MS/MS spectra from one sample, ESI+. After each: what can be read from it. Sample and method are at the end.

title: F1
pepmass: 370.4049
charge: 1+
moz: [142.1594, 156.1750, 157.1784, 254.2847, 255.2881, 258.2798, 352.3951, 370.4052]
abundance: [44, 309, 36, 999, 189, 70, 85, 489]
assignment: ["C9H20N+", "C10H22N+", null, "C17H36N+", null, "C16H36NO+", "C24H50N+ (loss of H2O)", "precursor"]
ID: C24H52NO+; most likely C24H51NO as [M+H]+. No structure assigned. Class: Organonitrogen compounds. RT = 494 s.
Candidates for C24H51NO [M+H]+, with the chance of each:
  N,N-dioctyloctan-1-amine oxide, CCCCCCCC[N+]([O-])(CCCCCCCC)CCCCCCCC (in silico), p=0.16
  none of these, p=0.84

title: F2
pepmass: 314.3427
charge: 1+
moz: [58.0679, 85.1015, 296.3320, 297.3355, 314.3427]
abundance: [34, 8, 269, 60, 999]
assignment: [null, null, "C20H42N+ (loss of H2O)", null, "precursor"]
ID: C20H44NO+; most likely C20H43NO as [M+H]+. No structure assigned. RT = 494 s

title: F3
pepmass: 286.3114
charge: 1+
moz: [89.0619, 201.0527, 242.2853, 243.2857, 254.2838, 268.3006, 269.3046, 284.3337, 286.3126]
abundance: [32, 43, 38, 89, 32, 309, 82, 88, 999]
assignment: [null, null, "C16H36N+ (loss of C2H4O)", null, "C17H36N+ (loss of CH4O)", "C18H38N+ (loss of H2O)", null, null, "precursor"]
ID: C18H40NO+; most likely C18H39NO as [M+H]+. No structure assigned. RT = 496 s.
Candidates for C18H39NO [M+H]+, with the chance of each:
  1-(pentadecylamino)propan-2-ol, CCCCCCCCCCCCCCCNCC(C)O, p=0.26
  none of these, p=0.74

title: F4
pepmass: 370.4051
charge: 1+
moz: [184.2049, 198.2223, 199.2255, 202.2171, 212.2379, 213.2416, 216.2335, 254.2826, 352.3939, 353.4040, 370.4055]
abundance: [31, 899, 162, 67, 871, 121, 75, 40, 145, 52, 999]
assignment: [null, "C13H28N+", null, "C12H28NO+", "C14H30N+", null, "C13H30NO+", null, "C24H50N+ (loss of H2O)", null, "precursor"]
ID: The ion is C24H52NO+. RT = 521 s

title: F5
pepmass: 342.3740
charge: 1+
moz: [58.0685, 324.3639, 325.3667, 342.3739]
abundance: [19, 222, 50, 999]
assignment: [null, "C22H46N+ (loss of H2O)", null, "precursor"]
ID: The ion is C22H48NO+. RT = 525 s.
Candidates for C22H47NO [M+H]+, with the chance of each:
  19-(ethylamino)-2-methylnonadecan-2-ol, CCNCCCCCCCCCCCCCCCCCC(C)(C)O, p=0.13
  1-(hexylamino)hexadecan-2-ol, CCCCCCCCCCCCCCC(O)CNCCCCCC, p=0.05
  none of these, p=0.82

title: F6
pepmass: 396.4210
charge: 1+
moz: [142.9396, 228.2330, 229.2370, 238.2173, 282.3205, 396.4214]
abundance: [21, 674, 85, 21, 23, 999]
assignment: [null, "C14H30NO+", null, null, null, "precursor"]
ID: The ion is C26H54NO+. RT = 526 s.
Candidates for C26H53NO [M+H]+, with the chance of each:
  N-dodecyltetradecanamide, CCCCCCCCCCCCCC(=O)NCCCCCCCCCCCC, p=0.11
  none of these, p=0.89

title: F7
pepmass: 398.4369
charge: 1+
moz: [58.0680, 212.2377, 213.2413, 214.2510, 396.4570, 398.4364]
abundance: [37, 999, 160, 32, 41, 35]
assignment: [null, "C14H30N+", null, null, null, "precursor"]
ID: The ion is C26H56NO+. RT = 564 s

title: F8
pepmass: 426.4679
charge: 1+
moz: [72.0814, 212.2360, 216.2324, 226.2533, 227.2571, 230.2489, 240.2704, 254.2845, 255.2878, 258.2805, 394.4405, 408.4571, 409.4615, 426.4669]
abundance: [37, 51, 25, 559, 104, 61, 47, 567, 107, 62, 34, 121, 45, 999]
assignment: ["C4H10N+", null, "C13H30NO+", "C15H32N+", null, "C14H32NO+", null, "C17H36N+", null, "C16H36NO+", "C27H56N+ (loss of CH4O)", "C28H58N+ (loss of H2O)", null, "precursor"]
ID: The ion is C28H60NO+. Class: Organonitrogen compounds. RT = 598 s.
Candidates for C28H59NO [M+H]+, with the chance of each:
  N-tetradecyltetradecan-1-amine oxide, CCCCCCCCCCCCCC[NH+]([O-])CCCCCCCCCCCCCC, p=0.08
  CCCCCCCCCCCCCC[N+]([O-])(CC)CCCCCCCCCCCC (in silico), p=0.06
  none of these, p=0.86

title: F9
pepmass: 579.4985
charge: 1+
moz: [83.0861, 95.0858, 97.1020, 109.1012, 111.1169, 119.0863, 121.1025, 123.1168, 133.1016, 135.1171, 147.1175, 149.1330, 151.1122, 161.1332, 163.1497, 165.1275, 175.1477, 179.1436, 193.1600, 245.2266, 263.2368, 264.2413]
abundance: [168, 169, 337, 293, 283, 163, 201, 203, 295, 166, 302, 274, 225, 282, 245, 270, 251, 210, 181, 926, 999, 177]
assignment: [null, null, null, null, null, null, null, null, null, null, "C11H15+", "C11H17+", "C10H15O+", "C12H17+", null, "C11H17O+", "C13H19+", "C12H19O+", "C13H21O+", "C18H29+", "C18H31O+", null]
ID: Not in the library, but it fragments like *OC(CC=CCCCCCCCC(=O)O)CCCCCC with * = one 16:1 acyl chain offset by +44.0262 = +C2H4O. Likely C36H66O5, observed as [M+H]+. Treat the relationship as a lead only. RT = 617 s

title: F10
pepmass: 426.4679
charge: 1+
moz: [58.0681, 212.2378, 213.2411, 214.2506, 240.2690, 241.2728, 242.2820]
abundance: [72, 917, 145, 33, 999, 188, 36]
assignment: [null, "C14H30N+", null, null, "C16H34N+", null, null]
ID: The ion is C28H60NO+. RT = 648 s

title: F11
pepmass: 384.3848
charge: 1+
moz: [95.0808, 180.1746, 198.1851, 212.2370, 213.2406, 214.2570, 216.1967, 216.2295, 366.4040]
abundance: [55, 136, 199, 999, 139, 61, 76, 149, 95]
assignment: [null, "C12H22N+", "C12H24NO+", "C14H30N+", null, null, "C12H26NO2+", null, null]
ID: The ion is C24H50NO2+. RT = 650 s.
Candidates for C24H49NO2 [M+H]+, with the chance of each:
  dodecyl 12-aminododecanoate, CCCCCCCCCCCCOC(=O)CCCCCCCCCCCN, p=0.12
  [(3R)-1-aminotetradecan-3-yl] decanoate, CCCCCCCCCCCC(CCN)OC(=O)CCCCCCCCC, p=0.06
  methyl 11-(dodecylamino)undecanoate, CCCCCCCCCCCCNCCCCCCCCCCC(=O)OC, p=0.05
  none of these, p=0.77

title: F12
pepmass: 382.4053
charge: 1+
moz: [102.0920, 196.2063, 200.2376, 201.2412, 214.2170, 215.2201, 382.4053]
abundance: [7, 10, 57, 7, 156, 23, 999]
assignment: ["C5H12NO+", "C13H26N+", "C13H30N+", null, "C13H28NO+", null, "precursor"]
ID: C25H52NO+; most likely C25H51NO as [M+H]+. No structure assigned. Class: Fatty Acyls. RT = 658 s.
Candidates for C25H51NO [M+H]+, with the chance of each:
  N-dodecyl-N-methyldodecanamide, CCCCCCCCCCCCN(C)C(=O)CCCCCCCCCCC, p=0.48
  N-dodecyltridecanamide, CCCCCCCCCCCCNC(=O)CCCCCCCCCCCC, p=0.09
  N-dodecyl-11-methyldodecanamide, CCCCCCCCCCCCNC(=O)CCCCCCCCCC(C)C, p=0.04
  none of these, p=0.39

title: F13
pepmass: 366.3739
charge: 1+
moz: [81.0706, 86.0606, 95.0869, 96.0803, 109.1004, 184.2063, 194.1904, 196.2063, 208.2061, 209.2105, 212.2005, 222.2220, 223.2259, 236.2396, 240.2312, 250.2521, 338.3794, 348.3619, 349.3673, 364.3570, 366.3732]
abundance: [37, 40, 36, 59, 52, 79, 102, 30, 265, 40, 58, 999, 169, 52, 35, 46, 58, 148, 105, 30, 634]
assignment: [null, "C4H8NO+", null, "C6H10N+", "C8H13+", "C12H26N+", "C13H24N+", null, "C14H26N+", null, "C13H26NO+", "C15H28N+", null, null, null, null, "C23H48N+ (loss of CO)", "C24H46N+ (loss of H2O)", null, null, "precursor"]
ID: The ion is C24H48NO+. RT = 665 s

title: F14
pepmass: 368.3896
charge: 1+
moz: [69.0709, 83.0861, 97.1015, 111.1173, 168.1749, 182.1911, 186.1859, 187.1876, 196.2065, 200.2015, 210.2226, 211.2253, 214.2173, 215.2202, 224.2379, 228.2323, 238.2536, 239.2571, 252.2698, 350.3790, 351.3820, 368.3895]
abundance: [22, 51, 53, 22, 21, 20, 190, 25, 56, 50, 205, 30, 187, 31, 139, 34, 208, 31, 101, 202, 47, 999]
assignment: ["C5H9+", "C6H11+", "C7H13+", "C8H15+", "C11H22N+", "C12H24N+", "C11H24NO+", null, "C13H26N+", "C12H26NO+", "C14H28N+", null, "C13H28NO+", null, "C15H30N+", "C14H30NO+", "C16H32N+", null, "C17H34N+", "C24H48N+ (loss of H2O)", null, "precursor"]
ID: C24H50NO+; most likely C24H49NO as [M+H]+. No structure assigned. RT = 669 s

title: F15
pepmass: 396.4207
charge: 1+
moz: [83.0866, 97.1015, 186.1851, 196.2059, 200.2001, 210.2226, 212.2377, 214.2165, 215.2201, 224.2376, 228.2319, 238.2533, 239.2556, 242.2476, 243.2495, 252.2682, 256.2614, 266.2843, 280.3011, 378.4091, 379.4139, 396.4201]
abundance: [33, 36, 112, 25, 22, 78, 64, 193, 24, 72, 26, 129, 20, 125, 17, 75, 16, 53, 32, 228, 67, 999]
assignment: ["C6H11+", "C7H13+", "C11H24NO+", "C13H26N+", null, "C14H28N+", "C14H30N+", "C13H28NO+", null, "C15H30N+", "C14H30NO+", "C16H32N+", null, "C15H32NO+", null, "C17H34N+", null, "C18H36N+", "C19H38N+", "C26H52N+ (loss of H2O)", null, "precursor"]
ID: C26H54NO+; most likely C26H53NO as [M+H]+. No structure assigned. RT = 714 s

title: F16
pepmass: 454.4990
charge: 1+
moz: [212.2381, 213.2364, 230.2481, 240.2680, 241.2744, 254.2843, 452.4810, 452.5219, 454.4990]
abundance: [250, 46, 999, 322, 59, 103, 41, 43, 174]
assignment: ["C14H30N+", null, "C14H32NO+", "C16H34N+", null, "C17H36N+", null, null, "precursor"]
ID: The ion is C30H64NO+. RT = 763 s

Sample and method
Source given for the study: food metagenome
MS platform: maXis
Study design: Global FoodOmics survey of thousands of food and beverage samples, ethanol-extracted and profiled by untargeted LC-MS/MS. It includes a cider fermentation time series of apple juice and skin sampled over fermentation days across orchards and apple varieties.
Sample: extract: ethanol-water (9:1); method: C18 reverse phase, positive ESI, maXis Impact HD
Dataset: GFOP - Food - Plate1-26;28
